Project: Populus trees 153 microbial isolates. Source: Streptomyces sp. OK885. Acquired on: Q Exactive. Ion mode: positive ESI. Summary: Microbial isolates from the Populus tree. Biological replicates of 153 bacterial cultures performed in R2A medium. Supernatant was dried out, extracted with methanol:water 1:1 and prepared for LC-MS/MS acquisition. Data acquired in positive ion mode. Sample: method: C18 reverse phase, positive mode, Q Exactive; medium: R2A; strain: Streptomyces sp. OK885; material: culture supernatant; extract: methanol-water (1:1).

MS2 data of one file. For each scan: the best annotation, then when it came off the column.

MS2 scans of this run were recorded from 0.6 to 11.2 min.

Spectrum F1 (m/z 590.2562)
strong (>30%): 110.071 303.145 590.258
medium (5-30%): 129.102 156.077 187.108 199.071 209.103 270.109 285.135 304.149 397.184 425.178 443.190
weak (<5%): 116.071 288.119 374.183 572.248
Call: C26H36N7O9+; most likely C26H35N7O9 as [M+H]+. No structure assigned. Confidence 0.99. RT 2.0 min.
Structure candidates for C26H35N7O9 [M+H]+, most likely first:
  CC(NC(=O)C(CO)NC(=O)C(N)CCC(=O)O)C(=O)NC(Cc1cnc[nH]1)C(=O)NC(Cc1ccccc1)C(=O)O (in silico): 0.21
  none of these: 0.79
Annotated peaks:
  110.071 C5H8N3+
  116.071 C5H10NO2+
  156.077 C6H10N3O2+
  187.108 C8H15N2O3+
  199.071 C8H11N2O4+
  209.103 C9H13N4O2+
  270.109 C11H16N3O5+
  285.135 C15H17N4O2+
  288.119 C11H18N3O6+
  303.145 C15H19N4O3+
  374.183 C18H24N5O4+
  397.184 C16H25N6O6+
  425.178 C17H25N6O7+
  443.190 C17H27N6O8+
  572.248 C26H34N7O8+ (loss of H2O)
  590.258 C26H36N7O9+ (precursor)

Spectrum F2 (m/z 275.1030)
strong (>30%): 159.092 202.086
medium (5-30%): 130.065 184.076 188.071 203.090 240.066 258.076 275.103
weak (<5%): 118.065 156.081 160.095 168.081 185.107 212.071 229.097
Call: C14H15N2O4+; most likely C14H14N2O4 as [M+H]+. No structure assigned. Confidence 0.98. RT 2.4 min.
Structure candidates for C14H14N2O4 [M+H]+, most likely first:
  CC1(C(=O)O)NC(C(=O)O)Cc2c1[nH]c1ccccc21: 0.31
  O=C(O)CC1NC(C(=O)O)Cc2c1[nH]c1ccccc21 (in silico): 0.09
  3-(1H-indol-3-yl)-2-(2-oxopropanoylamino)propanoic acid, CC(=O)C(=O)NC(Cc1c[nH]c2ccccc12)C(=O)O (in silico): 0.03
  none of these: 0.57
Annotated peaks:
  130.065 C9H8N+
  159.092 C10H11N2+
  184.076 C12H10NO+ (loss of C2H5NO3)
  188.071 C11H10NO2+ (loss of C3H5NO2)
  202.086 C12H12NO2+ (loss of C2H3NO2)
  240.066 C14H10NO3+ (loss of H2O + NH3)
  258.076 C14H12NO4+ (loss of NH3)
  275.103 C14H15N2O4+ (precursor)

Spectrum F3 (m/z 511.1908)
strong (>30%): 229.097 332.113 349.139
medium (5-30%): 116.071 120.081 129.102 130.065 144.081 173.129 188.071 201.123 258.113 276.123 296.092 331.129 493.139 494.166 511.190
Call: C23H31N2O11+; most likely C23H30N2O11 as [M+H]+. No structure assigned. Confidence 0.92. RT 0.9 min.
Annotated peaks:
  116.071 C5H10NO2+
  130.065 C9H8N+
  144.081 C10H10N+
  173.129 C8H17N2O2+
  188.071 C11H10NO2+
  201.123 C9H17N2O3+
  229.097 C13H13N2O2+
  258.113 C15H16NO3+
  276.123 C15H18NO4+
  331.129 C17H19N2O5+
  332.113 C17H18NO6+
  349.139 C17H21N2O6+
  494.166 C23H28NO11+ (loss of NH3)
  511.190 C23H31N2O11+ (precursor)

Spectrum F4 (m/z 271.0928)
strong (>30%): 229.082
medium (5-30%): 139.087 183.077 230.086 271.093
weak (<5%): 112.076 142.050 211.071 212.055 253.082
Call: C11H15N2O6+; most likely C11H14N2O6 as [M+H]+. No structure assigned. Confidence 0.89. RT 1.6 min.
Annotated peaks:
  112.076 C6H10NO+
  139.087 C7H11N2O+
  183.077 C8H11N2O3+ (loss of C3H4O3)
  229.082 C9H13N2O5+ (loss of C2H2O)
  271.093 C11H15N2O6+ (precursor)

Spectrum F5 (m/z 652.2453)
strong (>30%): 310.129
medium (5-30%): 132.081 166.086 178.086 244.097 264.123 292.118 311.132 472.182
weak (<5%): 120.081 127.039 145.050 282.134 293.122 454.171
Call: C27H42NO17+; most likely C27H41NO17 as [M+H]+. No structure assigned. Confidence 1.00. RT 0.6 min.
Annotated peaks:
  132.081 C9H10N+
  166.086 C9H12NO2+
  178.086 C10H12NO2+
  244.097 C14H14NO3+
  264.123 C14H18NO4+
  292.118 C15H18NO5+
  310.129 C15H20NO6+
  472.182 C21H30NO11+

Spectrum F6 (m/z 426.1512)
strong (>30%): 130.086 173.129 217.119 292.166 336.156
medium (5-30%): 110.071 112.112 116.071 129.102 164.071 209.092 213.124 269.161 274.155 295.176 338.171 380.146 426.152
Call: Formula only (level 4): C18H23N3O9, [M+H]+. RT 1.8 min.
Annotated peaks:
  110.071 C5H8N3+
  112.112 C7H14N+
  116.071 C5H10NO2+
  130.086 C6H12NO2+
  164.071 C9H10NO2+
  173.129 C8H17N2O2+
  209.092 C10H13N2O3+
  213.124 C10H17N2O3+
  217.119 C9H17N2O4+
  274.155 C15H20N3O2+
  292.166 C15H22N3O3+
  336.156 C16H22N3O5+ (loss of C2H2O4)
  338.171 C16H24N3O5+ (loss of C2O4)
  380.146 C17H22N3O7+ (loss of CH2O2)
  426.152 C18H24N3O9+ (precursor)

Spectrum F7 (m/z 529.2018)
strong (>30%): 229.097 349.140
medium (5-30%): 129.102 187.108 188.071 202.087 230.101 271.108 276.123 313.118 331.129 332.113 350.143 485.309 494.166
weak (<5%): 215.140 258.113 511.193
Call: C23H33N2O12+; most likely C23H32N2O12 as [M+H]+. No structure assigned. Confidence 0.95. RT 0.8 min.
Annotated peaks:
  187.108 C8H15N2O3+
  188.071 C11H10NO2+
  202.087 C12H12NO2+
  215.140 C10H19N2O3+
  229.097 C13H13N2O2+
  258.113 C15H16NO3+
  271.108 C15H15N2O3+
  276.123 C15H18NO4+
  331.129 C17H19N2O5+
  332.113 C17H18NO6+
  349.140 C17H21N2O6+
  494.166 C23H28NO11+ (loss of H2O + NH3)
  511.193 C23H31N2O11+ (loss of H2O)

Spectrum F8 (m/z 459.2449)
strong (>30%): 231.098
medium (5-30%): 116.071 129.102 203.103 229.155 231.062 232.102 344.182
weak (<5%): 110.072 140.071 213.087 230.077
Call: C20H35N4O8+; most likely C20H34N4O8 as [M+H]+. No structure assigned. Confidence 0.93. RT 2.0 min.
Structure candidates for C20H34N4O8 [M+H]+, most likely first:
  CCC(C)C(NC(=O)C(CCC(=O)O)NC(=O)C(N)C(C)O)C(=O)N1CCCC1C(=O)O (in silico): 0.06
  CC(C)CC(NC(=O)C(CCC(=O)O)NC(=O)C(N)C(C)O)C(=O)N1CCCC1C(=O)O (in silico): 0.06
  none of these: 0.88
Annotated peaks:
  116.071 C5H10NO2+
  203.103 C8H15N2O4+
  229.155 C11H21N2O3+
  231.062 C8H11N2O6+
  231.098 C9H15N2O5+
  344.182 C15H26N3O6+

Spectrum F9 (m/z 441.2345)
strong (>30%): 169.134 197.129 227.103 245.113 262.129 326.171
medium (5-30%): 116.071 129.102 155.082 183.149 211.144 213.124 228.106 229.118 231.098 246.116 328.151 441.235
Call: C20H33N4O7+; most likely C20H32N4O7 as [M+H]+. No structure assigned. Confidence 0.98. RT 0.9 min.
Structure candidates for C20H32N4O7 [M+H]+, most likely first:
  CC(C)C(NC(=O)C1CCCN1)C(=O)NC(CCC(=O)O)C(=O)N1CCCC1C(=O)O (in silico): 0.10
  none of these: 0.90
Annotated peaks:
  116.071 C5H10NO2+
  155.082 C7H11N2O2+
  169.134 C9H17N2O+
  183.149 C10H19N2O+
  197.129 C10H17N2O2+
  211.144 C11H19N2O2+
  213.124 C10H17N2O3+
  227.103 C10H15N2O4+
  229.118 C10H17N2O4+
  231.098 C9H15N2O5+
  245.113 C10H17N2O5+
  262.129 C11H20NO6+
  326.171 C15H24N3O5+
  328.151 C14H22N3O6+
  441.235 C20H33N4O7+ (precursor)

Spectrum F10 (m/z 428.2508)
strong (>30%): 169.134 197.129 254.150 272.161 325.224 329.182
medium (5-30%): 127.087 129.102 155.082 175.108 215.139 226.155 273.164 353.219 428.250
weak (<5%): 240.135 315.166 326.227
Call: C19H34N5O6+; most likely C19H33N5O6 as [M+H]+. No structure assigned. Confidence 0.99. RT 1.4 min.
Structure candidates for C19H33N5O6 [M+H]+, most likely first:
  CC(C)C(N)C(=O)NCC(=O)N1CCCC1C(=O)NC(C(=O)NCC(=O)O)C(C)C (in silico): 0.16
  CC(C)C(N)C(=O)N1CCCC1C(=O)NCC(=O)NC(C(=O)NCC(=O)O)C(C)C: 0.05
  none of these: 0.79
Annotated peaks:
  127.087 C6H11N2O+
  155.082 C7H11N2O2+
  169.134 C9H17N2O+
  175.108 C7H15N2O3+
  197.129 C10H17N2O2+
  215.139 C10H19N2O3+
  226.155 C11H20N3O2+
  240.135 C11H18N3O3+
  254.150 C12H20N3O3+
  272.161 C12H22N3O4+
  325.224 C16H29N4O3+
  329.182 C14H25N4O5+ (loss of C5H9NO)
  353.219 C17H29N4O4+ (loss of C2H5NO2)
  428.250 C19H34N5O6+ (precursor)

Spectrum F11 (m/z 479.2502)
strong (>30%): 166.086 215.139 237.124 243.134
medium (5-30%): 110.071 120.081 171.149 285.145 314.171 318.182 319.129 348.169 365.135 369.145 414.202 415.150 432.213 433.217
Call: C23H35N4O7+; most likely C23H34N4O7 as [M+H]+. No structure assigned. Confidence 0.95. RT 2.7 min.
Annotated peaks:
  110.071 C5H8N3+
  166.086 C9H12NO2+
  171.149 C9H19N2O+
  215.139 C10H19N2O3+
  237.124 C12H17N2O3+
  243.134 C11H19N2O4+
  285.145 C13H21N2O5+
  314.171 C14H24N3O5+
  318.182 C17H24N3O3+
  319.129 C16H19N2O5+
  348.169 C18H24N2O5+•
  365.135 C17H21N2O7+
  369.145 C20H21N2O5+
  414.202 C22H28N3O5+ (loss of CH7NO2)
  432.213 C22H30N3O6+ (loss of CH5NO)

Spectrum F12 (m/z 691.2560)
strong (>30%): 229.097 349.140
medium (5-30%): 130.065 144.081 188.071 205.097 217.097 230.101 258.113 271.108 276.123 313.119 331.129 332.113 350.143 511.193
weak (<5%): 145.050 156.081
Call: C29H43N2O17+; most likely C29H42N2O17 as [M+H]+. No structure assigned. Confidence 0.93. RT 1.0 min.
Annotated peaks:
  130.065 C9H8N+
  144.081 C10H10N+
  145.050 C6H9O4+
  156.081 C11H10N+
  188.071 C11H10NO2+
  205.097 C11H13N2O2+
  217.097 C12H13N2O2+
  229.097 C13H13N2O2+
  258.113 C15H16NO3+
  271.108 C15H15N2O3+
  276.123 C15H18NO4+
  313.119 C17H17N2O4+
  331.129 C17H19N2O5+
  332.113 C17H18NO6+
  349.140 C17H21N2O6+
  511.193 C23H31N2O11+

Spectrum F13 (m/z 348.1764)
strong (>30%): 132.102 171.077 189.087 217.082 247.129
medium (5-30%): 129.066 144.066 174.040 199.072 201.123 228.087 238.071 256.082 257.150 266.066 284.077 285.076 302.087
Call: C14H26N3O7+; most likely C14H25N3O7 as [M+H]+. No structure assigned. Confidence 1.00. RT 1.0 min.
Annotated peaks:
  129.066 C5H9N2O2+
  132.102 C6H14NO2+
  144.066 C6H10NO3+
  171.077 C7H11N2O3+
  174.040 C6H8NO5+
  189.087 C7H13N2O4+
  199.072 C8H11N2O4+
  201.123 C9H17N2O3+
  217.082 C8H13N2O5+
  228.087 C10H14NO5+
  238.071 C11H12NO5+
  247.129 C10H19N2O5+
  256.082 C11H14NO6+ (loss of C3H12N2O)
  257.150 C12H21N2O4+ (loss of C2H5NO3)

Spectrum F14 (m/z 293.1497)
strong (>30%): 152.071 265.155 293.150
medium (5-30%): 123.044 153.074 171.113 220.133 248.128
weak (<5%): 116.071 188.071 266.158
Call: C15H21N2O4+; most likely C15H20N2O4 as [M+H]+. No structure assigned. Confidence 0.99. RT 1.8 min.
Structure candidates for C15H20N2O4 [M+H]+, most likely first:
  CC(C)CC1NC(=O)C(Cc2ccc(O)c(O)c2)NC1=O (in silico): 0.21
  none of these: 0.79
Annotated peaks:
  123.044 C7H7O2+
  152.071 C8H10NO2+
  171.113 C8H15N2O2+
  220.133 C13H18NO2+ (loss of C2H3NO2)
  248.128 C14H18NO3+ (loss of CH3NO)
  265.155 C14H21N2O3+ (loss of CO)
  293.150 C15H21N2O4+ (precursor)

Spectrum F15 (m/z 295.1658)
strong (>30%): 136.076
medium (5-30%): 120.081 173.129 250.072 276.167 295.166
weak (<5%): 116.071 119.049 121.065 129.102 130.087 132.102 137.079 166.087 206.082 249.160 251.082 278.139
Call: [M+H]+ of C15H22N2O4. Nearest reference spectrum H-Tyr-Leu-OH, C(C(C)C)C(NC(=O)C(N)Cc1ccc(O)cc1)C(=O)O; the fit is partial, so an isomer is as likely. Ambiguous: H-Tyr-Ile-OH (CCC(C)C(NC(=O)C(N)Cc1ccc(O)cc1)C(=O)O) fits too. RT 2.3 min.
Annotated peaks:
  119.049 C8H7O+
  121.065 C8H9O+
  130.087 C6H12NO2+
  132.102 C6H14NO2+
  136.076 C8H10NO+
  166.087 C9H12NO2+
  249.160 C14H21N2O2+ (loss of CH2O2)
  278.139 C15H20NO4+ (loss of NH3)
  295.166 C15H23N2O4+ (precursor)

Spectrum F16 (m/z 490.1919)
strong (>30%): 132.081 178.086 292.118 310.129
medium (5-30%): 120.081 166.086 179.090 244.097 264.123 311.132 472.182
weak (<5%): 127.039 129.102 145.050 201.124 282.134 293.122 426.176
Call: C21H32NO12+; most likely C21H31NO12 as [M+H]+. No structure assigned. Confidence 0.97. RT 0.6 min.
Structure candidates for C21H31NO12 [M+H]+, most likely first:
  O=C(O)C(Cc1ccccc1)NCC1(O)OCC(O)C(OC2OC(CO)C(O)C(O)C2O)C1O: 0.24
  O=C(O)C(Cc1ccccc1)NCC1(O)OC(CO)C(OC2OC(CO)C(O)C(O)C2O)C1O (in silico): 0.06
  none of these: 0.70
Annotated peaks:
  132.081 C9H10N+
  166.086 C9H12NO2+
  178.086 C10H12NO2+
  244.097 C14H14NO3+
  264.123 C14H18NO4+
  292.118 C15H18NO5+
  310.129 C15H20NO6+
  472.182 C21H30NO11+ (loss of H2O)

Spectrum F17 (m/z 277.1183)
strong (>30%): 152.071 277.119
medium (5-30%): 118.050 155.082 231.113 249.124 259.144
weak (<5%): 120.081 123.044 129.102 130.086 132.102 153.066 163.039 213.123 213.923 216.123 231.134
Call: The ion is C14H17N2O4+. Confidence 1.00. RT 0.8 min.
Annotated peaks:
  118.050 C4H8NO3+
  123.044 C7H7O2+
  130.086 C6H12NO2+
  152.071 C8H10NO2+
  153.066 C7H9N2O2+
  155.082 C7H11N2O2+
  163.039 C9H7O3+
  231.113 C13H15N2O2+ (loss of CH2O2)
  249.124 C13H17N2O3+ (loss of CO)
  277.119 C14H17N2O4+ (precursor)

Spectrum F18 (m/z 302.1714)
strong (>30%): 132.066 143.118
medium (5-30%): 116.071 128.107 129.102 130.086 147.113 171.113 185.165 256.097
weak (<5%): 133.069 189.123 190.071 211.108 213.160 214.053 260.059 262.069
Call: C13H24N3O5+; most likely C13H23N3O5 as [M+H]+. No structure assigned. Likely class: Carboxylic acids and derivatives. Confidence 0.98. RT 0.8 min.
Structure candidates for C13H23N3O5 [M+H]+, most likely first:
  CC(C)CC(NC(=O)CN)C(=O)N1CC(O)CC1C(=O)O: 0.10
  CCC(C)C(NC(=O)CN)C(=O)N1CC(O)CC1C(=O)O (in silico): 0.05
  none of these: 0.85
Annotated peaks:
  116.071 C5H10NO2+
  128.107 C7H14NO+
  130.086 C6H12NO2+
  132.066 C5H10NO3+
  143.118 C7H15N2O+
  147.113 C6H15N2O2+
  171.113 C8H15N2O2+
  185.165 C10H21N2O+
  213.160 C11H21N2O2+ (loss of C2H3NO3)

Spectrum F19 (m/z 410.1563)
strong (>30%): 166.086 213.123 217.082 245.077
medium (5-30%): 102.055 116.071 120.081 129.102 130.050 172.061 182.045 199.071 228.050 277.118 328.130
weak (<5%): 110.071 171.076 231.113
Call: C18H24N3O8+; most likely C18H23N3O8 as [M+H]+. No structure assigned. Confidence 0.99. RT 1.7 min.
Structure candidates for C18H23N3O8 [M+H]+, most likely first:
  Asp-Glu-Phe, NC(CC(=O)O)C(=O)NC(CCC(=O)O)C(=O)NC(Cc1ccccc1)C(=O)O: 0.46
  none of these: 0.54
Annotated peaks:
  102.055 C4H8NO2+
  110.071 C5H8N3+
  116.071 C5H10NO2+
  130.050 C5H8NO3+
  166.086 C9H12NO2+
  171.076 C7H11N2O3+
  172.061 C7H10NO4+
  182.045 C8H8NO4+
  199.071 C8H11N2O4+
  213.123 C10H17N2O3+
  217.082 C8H13N2O5+
  228.050 C9H10NO6+
  231.113 C13H15N2O2+
  245.077 C9H13N2O6+
  277.118 C14H17N2O4+
  328.130 C17H18N3O4+ (loss of CH6O4)

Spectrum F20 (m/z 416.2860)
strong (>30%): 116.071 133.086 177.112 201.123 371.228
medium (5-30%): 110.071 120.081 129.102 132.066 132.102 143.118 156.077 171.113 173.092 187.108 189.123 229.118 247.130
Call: The ion is C18H42NO9+. Confidence 0.91. RT 2.2 min.
Annotated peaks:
  133.086 C6H13O3+
  177.112 C8H17O4+
  371.228 C16H35O9+ (loss of C2H7N)

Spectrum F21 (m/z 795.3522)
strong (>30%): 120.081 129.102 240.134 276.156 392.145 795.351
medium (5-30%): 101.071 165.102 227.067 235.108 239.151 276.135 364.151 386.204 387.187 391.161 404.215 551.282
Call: C34H51N8O14+; most likely C34H50N8O14 as [M+H]+. No structure assigned. Confidence 0.97. RT 1.8 min.
Annotated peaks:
  101.071 C4H9N2O+
  165.102 C9H13N2O+
  227.067 C9H11N2O5+
  235.108 C12H15N2O3+
  239.151 C11H19N4O2+
  240.134 C11H18N3O3+
  276.135 C14H18N3O3+
  276.156 C11H22N3O5+
  404.215 C16H30N5O7+
  795.351 C34H51N8O14+ (precursor)

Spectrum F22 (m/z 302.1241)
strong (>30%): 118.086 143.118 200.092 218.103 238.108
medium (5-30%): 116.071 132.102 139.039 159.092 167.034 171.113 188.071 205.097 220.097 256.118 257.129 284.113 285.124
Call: C13H20NO7+; most likely C13H19NO7 as [M+H]+. No structure assigned. Confidence 0.96. RT 2.3 min.
Annotated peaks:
  116.071 C5H10NO2+
  118.086 C5H12NO2+
  132.102 C6H14NO2+
  139.039 C7H7O3+
  167.034 C8H7O4+
  188.071 C11H10NO2+
  200.092 C9H14NO4+
  218.103 C9H16NO5+ (loss of C4H4O2)
  220.097 C12H14NO3+ (loss of CH6O4)
  238.108 C12H16NO4+ (loss of CH2O2 + H2O)
  256.118 C12H18NO5+ (loss of CH2O2)
  284.113 C13H18NO6+ (loss of H2O)

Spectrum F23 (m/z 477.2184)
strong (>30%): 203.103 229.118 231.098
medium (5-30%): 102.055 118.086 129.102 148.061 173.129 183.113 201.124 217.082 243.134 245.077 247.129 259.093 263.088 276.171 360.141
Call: C19H33N4O10+; most likely C19H32N4O10 as [M+H]+. No structure assigned. Confidence 0.97. RT 0.7 min.
Annotated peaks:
  102.055 C4H8NO2+
  118.086 C5H12NO2+
  148.061 C5H10NO4+
  173.129 C8H17N2O2+
  183.113 C9H15N2O2+
  201.124 C9H17N2O3+
  203.103 C8H15N2O4+
  217.082 C8H13N2O5+
  229.118 C10H17N2O4+
  231.098 C9H15N2O5+
  243.134 C11H19N2O4+
  245.077 C9H13N2O6+
  247.129 C10H19N2O5+
  259.093 C10H15N2O6+
  263.088 C9H15N2O7+
  276.171 C15H22N3O2+
  360.141 C14H22N3O8+

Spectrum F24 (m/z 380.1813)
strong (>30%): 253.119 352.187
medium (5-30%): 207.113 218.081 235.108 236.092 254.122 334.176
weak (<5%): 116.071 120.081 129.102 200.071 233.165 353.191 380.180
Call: C18H26N3O6+; most likely C18H25N3O6 as [M+H]+. No structure assigned. Confidence 0.99. RT 2.1 min.
Annotated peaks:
  207.113 C11H15N2O2+
  218.081 C12H12NO3+
  235.108 C12H15N2O3+
  236.092 C12H14NO4+
  253.119 C12H17N2O4+
  334.176 C17H24N3O4+ (loss of CH2O2)
  352.187 C17H26N3O5+ (loss of CO)
  380.180 C18H26N3O6+ (precursor)

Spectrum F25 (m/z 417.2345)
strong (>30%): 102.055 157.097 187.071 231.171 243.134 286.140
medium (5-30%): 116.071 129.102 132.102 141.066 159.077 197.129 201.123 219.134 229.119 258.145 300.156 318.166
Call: C18H33N4O7+; most likely C18H32N4O7 as [M+H]+. No structure assigned. Confidence 1.00. RT 1.9 min.
Annotated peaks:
  102.055 C4H8NO2+
  116.071 C5H10NO2+
  132.102 C6H14NO2+
  141.066 C6H9N2O2+
  157.097 C7H13N2O2+
  159.077 C6H11N2O3+
  187.071 C7H11N2O4+
  197.129 C10H17N2O2+
  201.123 C9H17N2O3+
  219.134 C9H19N2O4+
  229.119 C10H17N2O4+
  231.171 C11H23N2O3+
  243.134 C11H19N2O4+
  258.145 C11H20N3O4+
  286.140 C12H20N3O5+
  300.156 C13H22N3O5+
  318.166 C13H24N3O6+ (loss of C5H9NO)

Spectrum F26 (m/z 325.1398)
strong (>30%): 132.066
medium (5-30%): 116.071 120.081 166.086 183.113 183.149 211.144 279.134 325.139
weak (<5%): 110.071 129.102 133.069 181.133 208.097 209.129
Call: C15H21N2O6+; most likely C15H20N2O6 as [M+H]+. No structure assigned. Likely class: Carboxylic acids and derivatives. Confidence 0.99. RT 2.0 min.
Annotated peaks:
  116.071 C5H10NO2+
  132.066 C5H10NO3+
  166.086 C9H12NO2+
  183.113 C9H15N2O2+
  211.144 C11H19N2O2+
  279.134 C14H19N2O4+ (loss of CH2O2)
  325.139 C15H21N2O6+ (precursor)

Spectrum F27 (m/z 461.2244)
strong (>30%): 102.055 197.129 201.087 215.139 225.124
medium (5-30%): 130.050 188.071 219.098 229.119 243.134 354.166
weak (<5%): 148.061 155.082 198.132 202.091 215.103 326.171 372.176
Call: C19H33N4O9+; most likely C19H32N4O9 as [M+H]+. No structure assigned. Confidence 1.00. RT 1.0 min.
Annotated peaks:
  102.055 C4H8NO2+
  130.050 C5H8NO3+
  148.061 C5H10NO4+
  155.082 C7H11N2O2+
  188.071 C11H10NO2+
  197.129 C10H17N2O2+
  201.087 C8H13N2O4+
  215.103 C9H15N2O4+
  215.139 C10H19N2O3+
  219.098 C8H15N2O5+
  225.124 C11H17N2O3+
  229.119 C10H17N2O4+
  243.134 C11H19N2O4+
  326.171 C15H24N3O5+
  354.166 C16H24N3O6+
